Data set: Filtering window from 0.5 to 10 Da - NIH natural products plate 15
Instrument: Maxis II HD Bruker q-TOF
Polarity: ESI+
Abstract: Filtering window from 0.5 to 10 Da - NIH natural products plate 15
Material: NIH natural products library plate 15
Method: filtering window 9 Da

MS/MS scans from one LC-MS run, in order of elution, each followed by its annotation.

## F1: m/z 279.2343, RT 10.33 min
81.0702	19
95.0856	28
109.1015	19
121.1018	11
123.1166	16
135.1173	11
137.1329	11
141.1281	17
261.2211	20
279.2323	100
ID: Ion formula C18H31O2+; adduct and structure open.
Assigned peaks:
m/z 81.0702 C6H9+
m/z 95.0856 C7H11+
m/z 109.1015 C8H13+
m/z 121.1018 C9H13+
m/z 123.1166 C9H15+
m/z 135.1173 C10H15+
m/z 137.1329 C10H17+
m/z 141.1281 C9H17O+
m/z 261.2211 C18H29O+ (H2O lost)
m/z 279.2323 C18H31O2+ precursor

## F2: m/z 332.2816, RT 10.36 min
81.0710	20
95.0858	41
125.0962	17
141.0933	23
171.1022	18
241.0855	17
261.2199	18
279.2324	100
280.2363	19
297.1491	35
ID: Likely formula C18H34O4 ([M+NH4]+, ion C18H38NO4+).
Assigned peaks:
m/z 95.0858 C7H11+
m/z 125.0962 C8H13O+
m/z 171.1022 C9H15O3+
m/z 279.2324 C18H31O2+ (2 H2O + NH3 lost)

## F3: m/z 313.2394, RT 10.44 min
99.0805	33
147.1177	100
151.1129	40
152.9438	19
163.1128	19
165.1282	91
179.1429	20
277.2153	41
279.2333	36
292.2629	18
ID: Ion formula C18H33O4+; adduct and structure open.
Assigned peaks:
m/z 99.0805 C6H11O+
m/z 147.1177 C11H15+
m/z 151.1129 C10H15O+
m/z 163.1128 C11H15O+
m/z 165.1282 C11H17O+
m/z 179.1429 C12H19O+
m/z 277.2153 C18H29O2+ (2 H2O lost)

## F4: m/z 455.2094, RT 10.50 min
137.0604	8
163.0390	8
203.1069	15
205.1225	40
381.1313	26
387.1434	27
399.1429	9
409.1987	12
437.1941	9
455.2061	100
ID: Likely formula C26H30O7 ([M+H]+, ion C26H31O7+).
Assigned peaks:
m/z 137.0604 C8H9O2+
m/z 163.0390 C9H7O3+
m/z 203.1069 C13H15O2+
m/z 205.1225 C13H17O2+
m/z 387.1434 C21H23O7+ (C5H8 lost)
m/z 399.1429 C22H23O7+ (C4H8 lost)
m/z 455.2061 C26H31O7+ precursor

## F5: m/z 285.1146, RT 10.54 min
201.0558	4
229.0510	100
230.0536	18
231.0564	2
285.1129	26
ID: Likely formula C17H16O4 ([M+H]+, ion C17H17O4+).
Assigned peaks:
m/z 229.0510 C13H9O4+ (C4H8 lost)
m/z 285.1129 C17H17O4+ precursor

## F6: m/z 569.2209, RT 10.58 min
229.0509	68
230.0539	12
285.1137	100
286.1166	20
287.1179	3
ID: Ion formula C34H33O8+; adduct and structure open.
Assigned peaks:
m/z 229.0509 C13H9O4+
m/z 285.1137 C17H17O4+

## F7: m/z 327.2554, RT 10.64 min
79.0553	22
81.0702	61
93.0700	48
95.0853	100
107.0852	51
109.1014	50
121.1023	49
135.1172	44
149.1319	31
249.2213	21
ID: Likely formula C19H34O4 ([M+H]+, ion C19H35O4+).
Assigned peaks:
m/z 79.0553 C6H7+
m/z 81.0702 C6H9+
m/z 93.0700 C7H9+
m/z 95.0853 C7H11+
m/z 107.0852 C8H11+
m/z 109.1014 C8H13+
m/z 121.1023 C9H13+
m/z 135.1172 C10H15+
m/z 149.1319 C11H17+
m/z 249.2213 C17H29O+ (C2H6O3 lost)

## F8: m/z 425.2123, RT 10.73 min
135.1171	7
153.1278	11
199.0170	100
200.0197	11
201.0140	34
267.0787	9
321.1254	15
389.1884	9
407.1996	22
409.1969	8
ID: Likely formula C23H33ClO5 ([M+H]+, ion C23H34ClO5+).
Assigned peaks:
m/z 135.1171 C10H15+
m/z 153.1278 C10H17O+
m/z 199.0170 C9H8ClO3+
m/z 267.0787 C14H16ClO3+
m/z 321.1254 C18H22ClO3+
m/z 389.1884 C23H30ClO3+ (2 H2O lost)
m/z 407.1996 C23H32ClO4+ (H2O lost)
Candidates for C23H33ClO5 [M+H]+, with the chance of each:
Chlorocylindrocarpol, CC(=CCc1c(O)c(Cl)c(C)c(C=O)c1O)CCC=C(C)CCC(O)C(C)(C)O 0.23
something else 0.77

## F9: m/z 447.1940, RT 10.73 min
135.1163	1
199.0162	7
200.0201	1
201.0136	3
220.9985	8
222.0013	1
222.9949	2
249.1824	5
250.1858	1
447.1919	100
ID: Likely formula C23H33ClO5 ([M+Na]+, ion C23H33ClNaO5+).
Assigned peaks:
m/z 135.1163 C10H15+
m/z 220.9985 C9H7ClNaO3+
m/z 249.1824 C14H26NaO2+
m/z 447.1919 C23H33ClNaO5+ precursor
Candidates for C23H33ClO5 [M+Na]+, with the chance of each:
Chlorocylindrocarpol, CC(=CCc1c(O)c(Cl)c(C)c(C=O)c1O)CCC=C(C)CCC(O)C(C)(C)O 0.24
Cc1c(Cl)c(O)c(CC2C(C)(O)CCC3C(C)(C)C(O)CCC23C)c(O)c1C=O 0.05
something else 0.71

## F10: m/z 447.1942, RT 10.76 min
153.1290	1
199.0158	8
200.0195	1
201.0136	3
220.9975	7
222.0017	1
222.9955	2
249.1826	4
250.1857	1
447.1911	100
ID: Likely formula C23H33ClO5 ([M+Na]+, ion C23H33ClNaO5+).
Assigned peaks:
m/z 220.9975 C9H7ClNaO3+
m/z 249.1826 C14H26NaO2+
m/z 447.1911 C23H33ClNaO5+ precursor
Candidates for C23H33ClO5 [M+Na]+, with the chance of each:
Chlorocylindrocarpol, CC(=CCc1c(O)c(Cl)c(C)c(C=O)c1O)CCC=C(C)CCC(O)C(C)(C)O 0.24
Cc1c(Cl)c(O)c(CC2C(C)(O)CCC3C(C)(C)C(O)CCC23C)c(O)c1C=O 0.05
something else 0.71

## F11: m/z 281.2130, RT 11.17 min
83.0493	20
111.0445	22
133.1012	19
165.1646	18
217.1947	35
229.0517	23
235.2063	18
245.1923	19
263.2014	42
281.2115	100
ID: Ion formula C17H29O3+; adduct and structure open.
Assigned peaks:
m/z 83.0493 C5H7O+
m/z 111.0445 C6H7O2+
m/z 133.1012 C10H13+
m/z 165.1646 C12H21+
m/z 217.1947 C16H25+ (CH2O2 + H2O lost)
m/z 235.2063 C16H27O+ (CH2O2 lost)
m/z 263.2014 C17H27O2+ (H2O lost)
m/z 281.2115 C17H29O3+ precursor

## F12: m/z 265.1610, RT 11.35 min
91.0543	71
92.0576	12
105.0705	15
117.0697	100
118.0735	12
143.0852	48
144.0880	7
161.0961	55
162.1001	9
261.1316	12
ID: Ion formula C19H21O+; adduct and structure open.
Assigned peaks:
m/z 91.0543 C7H7+
m/z 105.0705 C8H9+
m/z 117.0697 C9H9+
m/z 143.0852 C11H11+
m/z 161.0961 C11H13O+
